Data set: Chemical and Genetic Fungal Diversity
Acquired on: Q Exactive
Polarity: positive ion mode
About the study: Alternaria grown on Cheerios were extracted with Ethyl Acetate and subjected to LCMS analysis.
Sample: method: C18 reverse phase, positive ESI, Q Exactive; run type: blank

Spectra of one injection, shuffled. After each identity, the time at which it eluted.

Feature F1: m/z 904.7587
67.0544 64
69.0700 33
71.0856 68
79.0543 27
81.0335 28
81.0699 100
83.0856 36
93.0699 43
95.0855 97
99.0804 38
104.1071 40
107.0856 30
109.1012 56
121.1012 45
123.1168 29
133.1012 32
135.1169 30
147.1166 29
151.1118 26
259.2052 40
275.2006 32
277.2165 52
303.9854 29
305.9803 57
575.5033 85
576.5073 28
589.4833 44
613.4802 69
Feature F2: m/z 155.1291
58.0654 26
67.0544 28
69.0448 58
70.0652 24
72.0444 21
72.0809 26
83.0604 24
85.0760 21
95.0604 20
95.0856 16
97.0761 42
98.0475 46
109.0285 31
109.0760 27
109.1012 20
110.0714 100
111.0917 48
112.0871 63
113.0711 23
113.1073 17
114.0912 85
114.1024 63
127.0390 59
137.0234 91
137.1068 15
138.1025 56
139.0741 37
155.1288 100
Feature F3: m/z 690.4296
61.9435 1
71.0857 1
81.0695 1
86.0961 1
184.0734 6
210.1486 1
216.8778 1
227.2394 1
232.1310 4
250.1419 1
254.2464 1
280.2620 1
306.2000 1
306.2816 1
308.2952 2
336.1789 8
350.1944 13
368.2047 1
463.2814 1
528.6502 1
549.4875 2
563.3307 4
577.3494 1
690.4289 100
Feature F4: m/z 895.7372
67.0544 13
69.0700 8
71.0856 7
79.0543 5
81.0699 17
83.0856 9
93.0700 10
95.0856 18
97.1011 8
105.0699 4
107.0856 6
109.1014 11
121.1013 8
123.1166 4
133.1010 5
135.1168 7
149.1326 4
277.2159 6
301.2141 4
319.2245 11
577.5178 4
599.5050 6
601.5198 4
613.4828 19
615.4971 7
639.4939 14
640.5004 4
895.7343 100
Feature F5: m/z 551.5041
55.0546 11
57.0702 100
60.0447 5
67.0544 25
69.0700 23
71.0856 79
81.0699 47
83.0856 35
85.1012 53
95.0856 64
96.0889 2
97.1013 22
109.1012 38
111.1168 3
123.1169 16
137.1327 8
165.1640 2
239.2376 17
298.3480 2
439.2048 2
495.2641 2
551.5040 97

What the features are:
F1 (904.7587): Composition C55H102NO8+; not identified further. Observed at 9.38 min.
Annotated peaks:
- 67.0544: C5H7+
- 69.0700: C5H9+
- 71.0856: C5H11+
- 79.0543: C6H7+
- 81.0335: C5H5O+
- 81.0699: C6H9+
- 83.0856: C6H11+
- 93.0699: C7H9+
- 95.0855: C7H11+
- 99.0804: C6H11O+
- 107.0856: C8H11+
- 109.1012: C8H13+
- 121.1012: C9H13+
- 123.1168: C9H15+
- 133.1012: C10H13+
- 135.1169: C10H15+
- 147.1166: C11H15+
- 151.1118: C10H15O+
- 259.2052: C18H27O+
- 275.2006: C18H27O2+
- 277.2165: C18H29O2+
- 575.5033: C37H67O4+
- 589.4833: C37H65O5+
F2 (155.1291): Composition C7H15N4+; not identified further. Observed at 11.54 min.
Annotated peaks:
- 58.0654: C3H8N+ (loss of C4H7N3)
- 67.0544: C5H7+ (loss of C2H8N4)
- 69.0448: C3H5N2+ (loss of C4H10N2)
- 70.0652: C4H8N+ (loss of C3H7N3)
- 72.0809: C4H10N+ (loss of C3H5N3)
- 83.0604: C4H7N2+ (loss of C3H8N2)
- 85.0760: C4H9N2+ (loss of C3H6N2)
- 95.0604: C5H7N2+ (loss of C2H8N2)
- 97.0761: C5H9N2+ (loss of C2H6N2)
- 109.0760: C6H9N2+ (loss of CH6N2)
- 110.0714: C5H8N3+ (loss of C2H7N)
- 111.0917: C6H11N2+ (loss of CH4N2)
- 112.0871: C5H10N3+ (loss of C2H5N)
- 113.1073: C6H13N2+ (loss of CH2N2)
- 114.1024: C5H12N3+ (loss of C2H3N)
- 138.1025: C7H12N3+ (loss of NH3)
- 155.1288: precursor
F3 (690.4296): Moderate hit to Enniatin A1, CCC(C)C1C(=O)OC(C(C)C)C(=O)N(C)C(C(C)CC)C(=O)OC(C(C)C)C(=O)N(C)C(C(C)C)C(=O)OC(C(C)C)C(=O)N1C; C35H61N3O9 as [M+Na]+. The formula is firmer than the structure. Belongs to Organic acids and derivatives > Peptidomimetics. Observed at 7.89 min.
Annotated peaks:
- 232.1310: C12H19NNaO2+
- 336.1789: C16H27NNaO5+
- 350.1944: C17H29NNaO5+
- 563.3307: C28H48N2NaO8+
- 690.4289: precursor
F4 (895.7372): Tentative composition C55H100NaO7+. Observed at 11.68 min.
Annotated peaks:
- 67.0544: C5H7+
- 69.0700: C5H9+
- 71.0856: C5H11+
- 79.0543: C6H7+
- 81.0699: C6H9+
- 83.0856: C6H11+
- 93.0700: C7H9+
- 95.0856: C7H11+
- 97.1011: C7H13+
- 105.0699: C8H9+
- 107.0856: C8H11+
- 109.1014: C8H13+
- 121.1013: C9H13+
- 123.1166: C9H15+
- 133.1010: C10H13+
- 135.1168: C10H15+
- 149.1326: C11H17+
- 277.2159: C18H29O2+
- 301.2141: C18H30NaO2+
- 319.2245: C18H32NaO3+
- 599.5050: C39H67O4+
- 601.5198: C39H69O4+
- 613.4828: C39H65O5+
- 639.4939: C39H68NaO5+
- 895.7343: precursor
F5 (551.5041): Composition C35H67O4+; not identified further. Likely class: Glycerolipids. Observed at 9.19 min.
Annotated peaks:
- 55.0546: C4H7+
- 57.0702: C4H9+
- 67.0544: C5H7+
- 69.0700: C5H9+
- 71.0856: C5H11+
- 81.0699: C6H9+
- 83.0856: C6H11+
- 85.1012: C6H13+
- 95.0856: C7H11+
- 97.1013: C7H13+
- 109.1012: C8H13+
- 123.1169: C9H15+
- 137.1327: C10H17+
- 239.2376: C16H31O+
- 551.5040: precursor
